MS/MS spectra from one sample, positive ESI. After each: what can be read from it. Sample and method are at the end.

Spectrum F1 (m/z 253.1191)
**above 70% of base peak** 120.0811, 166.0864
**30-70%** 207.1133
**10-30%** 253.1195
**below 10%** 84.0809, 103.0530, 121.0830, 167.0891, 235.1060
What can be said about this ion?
C12H16N2O4, [M+H]+: Ser-phe or an isomer (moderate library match). NC(CO)C(=O)NC(Cc1ccccc1)C(=O)O. Retention 0.8 min.
Assigned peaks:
  84.0809 = C5H10N+
  120.0811 = C8H10N+
  166.0864 = C9H12NO2+ (loss of C3H5NO2)
  207.1133 = C11H15N2O2+ (loss of CH2O2)
  253.1195 = C12H17N2O4+ precursor

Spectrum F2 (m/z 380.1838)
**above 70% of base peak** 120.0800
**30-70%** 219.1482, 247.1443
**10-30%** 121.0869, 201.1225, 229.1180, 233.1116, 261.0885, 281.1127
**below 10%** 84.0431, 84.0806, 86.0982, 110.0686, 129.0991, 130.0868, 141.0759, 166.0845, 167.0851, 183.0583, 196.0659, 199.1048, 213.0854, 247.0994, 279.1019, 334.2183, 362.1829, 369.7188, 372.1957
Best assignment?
Ion C18H26N3O6+, likely [M+H]+ of C18H25N3O6; structure open. Retention 1.4 min.
Structure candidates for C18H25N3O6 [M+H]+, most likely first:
  Phe-Val-Asp, CC(C)C(NC(=O)C(N)Cc1ccccc1)C(=O)NC(CC(=O)O)C(=O)O (19%)
  something else (81%)
Assigned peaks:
  84.0806 = C5H10N+
  120.0800 = C8H10N+
  121.0869 = C5H13O3+
  130.0868 = C6H12NO2+
  167.0851 = C13H11+
  201.1225 = C9H17N2O3+
  219.1482 = C13H19N2O+
  229.1180 = C10H17N2O4+
  247.1443 = C14H19N2O2+
  261.0885 = C13H13N2O4+
  281.1127 = C13H17N2O5+ (loss of C5H9NO)

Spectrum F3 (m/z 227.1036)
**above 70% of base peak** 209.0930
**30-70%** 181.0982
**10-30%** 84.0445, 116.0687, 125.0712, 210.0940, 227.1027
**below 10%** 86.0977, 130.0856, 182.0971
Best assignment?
The ion is C10H15N2O4+. May be an in-source fragment. Retention 0.6 min.
Assigned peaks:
  84.0445 = C4H6NO+
  125.0712 = C6H9N2O+
  130.0856 = C6H12NO2+ (loss of C4H3NO2)
  181.0982 = C9H13N2O2+ (loss of CH2O2)
  209.0930 = C10H13N2O3+ (loss of H2O)
  227.1027 = C10H15N2O4+ precursor

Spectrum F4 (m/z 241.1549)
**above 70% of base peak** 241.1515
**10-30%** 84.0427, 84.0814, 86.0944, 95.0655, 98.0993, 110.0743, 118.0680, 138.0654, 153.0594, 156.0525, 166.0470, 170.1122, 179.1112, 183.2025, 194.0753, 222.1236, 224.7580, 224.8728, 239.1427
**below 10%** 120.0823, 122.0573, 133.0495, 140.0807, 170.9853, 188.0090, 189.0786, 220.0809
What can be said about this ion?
Unassigned. Retention 1.8 min.

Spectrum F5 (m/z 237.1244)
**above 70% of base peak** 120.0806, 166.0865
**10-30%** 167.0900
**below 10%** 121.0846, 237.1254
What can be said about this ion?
Ion C12H17N2O3+, likely [M+H]+ of C12H16N2O3; structure open. Retention 0.9 min.
Structure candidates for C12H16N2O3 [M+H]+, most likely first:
  Ala-phe, CC(N)C(=O)NC(Cc1ccccc1)C(=O)O (30%)
  something else (70%)
Assigned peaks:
  120.0806 = C8H10N+
  166.0865 = C9H12NO2+ (loss of C3H5NO)
  237.1254 = C12H17N2O3+ precursor

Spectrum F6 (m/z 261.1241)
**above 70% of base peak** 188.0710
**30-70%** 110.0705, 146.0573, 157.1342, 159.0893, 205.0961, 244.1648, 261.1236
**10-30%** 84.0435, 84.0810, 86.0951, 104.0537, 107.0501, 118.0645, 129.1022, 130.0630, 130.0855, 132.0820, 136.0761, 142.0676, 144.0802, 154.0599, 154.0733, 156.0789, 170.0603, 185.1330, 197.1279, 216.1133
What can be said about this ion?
The ion is C14H17N2O3+. May be an in-source fragment. Retention 1.6 min.
Assigned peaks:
  84.0435 = C4H6NO+
  84.0810 = C5H10N+
  107.0501 = C7H7O+
  118.0645 = C8H8N+
  129.1022 = C6H13N2O+
  130.0855 = C6H12NO2+
  136.0761 = C8H10NO+
  144.0802 = C10H10N+
  154.0733 = C7H10N2O2+•
  170.0603 = C11H8NO+ (loss of C3H9NO2)
  188.0710 = C11H10NO2+ (loss of C3H7NO)
  205.0961 = C11H13N2O2+ (loss of C3H4O)
  261.1236 = C14H17N2O3+ precursor

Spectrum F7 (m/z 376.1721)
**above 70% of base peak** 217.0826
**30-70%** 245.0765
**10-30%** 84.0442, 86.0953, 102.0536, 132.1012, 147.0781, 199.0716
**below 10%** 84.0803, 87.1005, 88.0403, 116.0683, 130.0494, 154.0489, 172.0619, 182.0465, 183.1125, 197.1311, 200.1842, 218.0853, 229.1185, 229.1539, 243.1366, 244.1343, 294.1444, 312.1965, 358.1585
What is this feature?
Ion C15H26N3O8+, likely [M+H]+ of C15H25N3O8; structure open. Retention 1.0 min.
Structure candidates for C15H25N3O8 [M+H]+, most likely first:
  Asp-Glu-Leu, CC(C)CC(NC(=O)C(CCC(=O)O)NC(=O)C(N)CC(=O)O)C(=O)O (10%)
  Asp-Glu-Ile, CCC(C)C(NC(=O)C(CCC(=O)O)NC(=O)C(N)CC(=O)O)C(=O)O (7%)
  Glu-Asp-Ile, CCC(C)C(NC(=O)C(CC(=O)O)NC(=O)C(N)CCC(=O)O)C(=O)O (4%)
  something else (79%)
Assigned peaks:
  84.0442 = C4H6NO+
  84.0803 = C5H10N+
  88.0403 = C3H6NO2+
  130.0494 = C5H8NO3+
  132.1012 = C6H14NO2+
  183.1125 = C9H15N2O2+
  199.0716 = C8H11N2O4+
  217.0826 = C8H13N2O5+
  229.1185 = C10H17N2O4+
  229.1539 = C11H21N2O3+
  245.0765 = C9H13N2O6+
  294.1444 = C14H20N3O4+ (loss of CH6O4)

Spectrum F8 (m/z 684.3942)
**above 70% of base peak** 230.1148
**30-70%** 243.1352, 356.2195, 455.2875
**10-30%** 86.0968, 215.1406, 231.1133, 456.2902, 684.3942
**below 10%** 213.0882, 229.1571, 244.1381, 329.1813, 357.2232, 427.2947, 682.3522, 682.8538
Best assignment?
Ion C31H54N7O10+, likely [M+H]+ of C31H53N7O10; structure open. Class: Carboxylic acids and derivatives. Retention 2.6 min.
Assigned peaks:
  86.0968 = C5H12N+
  215.1406 = C10H19N2O3+
  231.1133 = C13H15N2O2+
  684.3942 = C31H54N7O10+ precursor

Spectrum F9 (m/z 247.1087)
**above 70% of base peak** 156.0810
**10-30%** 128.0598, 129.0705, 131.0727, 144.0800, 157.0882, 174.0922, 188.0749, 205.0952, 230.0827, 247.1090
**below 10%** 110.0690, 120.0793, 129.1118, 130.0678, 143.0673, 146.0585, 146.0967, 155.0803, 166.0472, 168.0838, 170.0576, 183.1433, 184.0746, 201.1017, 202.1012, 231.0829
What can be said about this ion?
Ion C13H15N2O3+, likely [M+H]+ of C13H14N2O3; structure open. Retention 1.5 min.
Structure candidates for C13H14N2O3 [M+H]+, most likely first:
  O=C(O)C1Cc2c([nH]c3ccccc23)C(CO)N1 (50%)
  O=C(O)C1Cc2c([nH]c3ccccc23)CN1CO (4%)
  N-Acetyltryptophan, CC(=O)NC(Cc1c[nH]c2ccccc12)C(=O)O (3%)
  something else (43%)
Assigned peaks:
  129.0705 = C10H9+
  131.0727 = C9H9N+•
  144.0800 = C10H10N+
  146.0967 = C10H12N+
  156.0810 = C11H10N+ (loss of C2H5NO3)
  157.0882 = C11H11N+•
  174.0922 = C11H12NO+ (loss of C2H3NO2)
  201.1017 = C12H13N2O+ (loss of CH2O2)
  230.0827 = C13H12NO3+ (loss of NH3)
  247.1090 = C13H15N2O3+ precursor

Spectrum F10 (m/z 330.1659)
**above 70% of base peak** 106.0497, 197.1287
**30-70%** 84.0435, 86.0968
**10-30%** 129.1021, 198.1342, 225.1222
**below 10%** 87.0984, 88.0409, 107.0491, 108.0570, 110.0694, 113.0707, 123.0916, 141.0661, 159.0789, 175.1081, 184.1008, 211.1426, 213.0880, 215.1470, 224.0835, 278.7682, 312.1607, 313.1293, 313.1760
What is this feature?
The ion is C14H24N3O6+. Retention 1.5 min.
Structure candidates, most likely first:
  Glu-Leu-Ser, CC(C)CC(NC(=O)C(N)CCC(=O)O)C(=O)NC(CO)C(=O)O as [M+H-H2O]+ (12%)
  CC(C)CC(NC(=O)C1CCC(=O)N1)C(=O)NC(CO)C(=O)O as [M+H]+ (in silico) (7%)
  Glu-Ile-Ser, CCC(C)C(NC(=O)C(N)CCC(=O)O)C(=O)NC(CO)C(=O)O as [M+H-H2O]+ (4%)
  something else (77%)
Assigned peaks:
  84.0435 = C4H6NO+
  86.0968 = C5H12N+
  106.0497 = C3H8NO3+
  107.0491 = C7H7O+
  113.0707 = C5H9N2O+
  123.0916 = C7H11N2+
  129.1021 = C6H13N2O+
  141.0661 = C6H9N2O2+
  175.1081 = C7H15N2O3+
  197.1287 = C10H17N2O2+
  213.0880 = C9H13N2O4+

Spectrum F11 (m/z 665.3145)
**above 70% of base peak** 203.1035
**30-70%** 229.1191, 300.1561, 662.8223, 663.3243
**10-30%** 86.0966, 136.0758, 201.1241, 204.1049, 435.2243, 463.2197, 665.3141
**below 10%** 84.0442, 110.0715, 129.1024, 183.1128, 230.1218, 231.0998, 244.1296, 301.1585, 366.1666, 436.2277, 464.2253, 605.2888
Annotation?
Ion C30H45N6O11+, likely [M+H]+ of C30H44N6O11; structure open. Class: Polypeptides. Retention 2.3 min.
Assigned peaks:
  84.0442 = C4H6NO+
  86.0966 = C5H12N+
  110.0715 = C5H8N3+
  129.1024 = C6H13N2O+
  136.0758 = C8H10NO+
  183.1128 = C9H15N2O2+
  201.1241 = C9H17N2O3+
  231.0998 = C10H11N6O+
  244.1296 = C10H18N3O4+
  300.1561 = C13H22N3O5+
  366.1666 = C17H24N3O6+
  665.3141 = C30H45N6O11+ precursor

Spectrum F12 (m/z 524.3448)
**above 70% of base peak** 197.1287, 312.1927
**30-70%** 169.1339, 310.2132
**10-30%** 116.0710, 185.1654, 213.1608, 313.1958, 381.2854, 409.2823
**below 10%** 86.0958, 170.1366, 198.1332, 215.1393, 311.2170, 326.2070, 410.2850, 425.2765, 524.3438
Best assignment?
Ion C26H46N5O6+, likely [M+H]+ of C26H45N5O6; structure open. Class: Polypeptides. Retention 2.6 min.
Structure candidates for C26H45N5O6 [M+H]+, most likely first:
  CC(C)CC(NC(=O)C(N)C(C)C)C(=O)N1CCCC1C(=O)NC(C(=O)N1CCCC1C(=O)O)C(C)C (45%)
  CCC(C)C(NC(=O)C(N)C(C)C)C(=O)N1CCCC1C(=O)NC(C(=O)N1CCCC1C(=O)O)C(C)C (in silico) (5%)
  something else (50%)
Assigned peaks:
  86.0958 = C5H12N+
  116.0710 = C5H10NO2+
  169.1339 = C9H17N2O+
  185.1654 = C10H21N2O+
  197.1287 = C10H17N2O2+
  213.1608 = C11H21N2O2+
  215.1393 = C10H19N2O3+
  310.2132 = C16H28N3O3+
  312.1927 = C15H26N3O4+
  326.2070 = C16H28N3O4+
  381.2854 = C20H37N4O3+
  409.2823 = C21H37N4O4+
  425.2765 = C21H37N4O5+ (loss of C5H9NO)
  524.3438 = C26H46N5O6+ precursor

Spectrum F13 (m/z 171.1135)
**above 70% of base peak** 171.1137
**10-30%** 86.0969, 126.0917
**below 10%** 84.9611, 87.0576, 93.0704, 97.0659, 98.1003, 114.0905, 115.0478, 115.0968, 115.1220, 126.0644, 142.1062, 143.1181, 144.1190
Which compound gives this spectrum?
Ion C8H15N2O2+, likely [M+H]+ of C8H14N2O2; structure open. Retention 1.2 min.
Structure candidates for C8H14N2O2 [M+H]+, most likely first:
  3-(2-methylpropyl)piperazine-2,5-dione, CC(C)CC1NC(=O)CNC1=O (35%)
  CCC(C)C1NC(=O)CNC1=O (15%)
  something else (50%)
Assigned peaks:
  86.0969 = C5H12N+ (loss of C3H3NO2)
  93.0704 = C7H9+ (loss of CH6N2O2)
  97.0659 = C6H9O+ (loss of C2H6N2O)
  114.0905 = C6H12NO+ (loss of C2H3NO)
  126.0917 = C7H12NO+ (loss of CH3NO)
  143.1181 = C7H15N2O+ (loss of CO)
  171.1137 = C8H15N2O2+ precursor

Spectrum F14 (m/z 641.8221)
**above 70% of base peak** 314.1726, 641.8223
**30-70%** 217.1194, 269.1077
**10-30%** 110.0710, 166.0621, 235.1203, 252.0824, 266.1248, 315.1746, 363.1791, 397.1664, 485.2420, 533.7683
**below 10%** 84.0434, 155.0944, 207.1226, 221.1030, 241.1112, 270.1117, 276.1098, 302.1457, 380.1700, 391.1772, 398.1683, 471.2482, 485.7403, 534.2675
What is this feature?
Not annotated. Retention 2.3 min.

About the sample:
Organism or sample type: Escherichia coli
Instrument: maXis 4G
Preparation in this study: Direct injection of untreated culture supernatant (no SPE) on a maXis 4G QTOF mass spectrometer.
This injection: method: direct injection, maXis 4G; setting: American Gut bloom isolates; extract: untreated, no SPE; material: culture supernatant
Data set: AMG Bloom Attack untreated supernatant
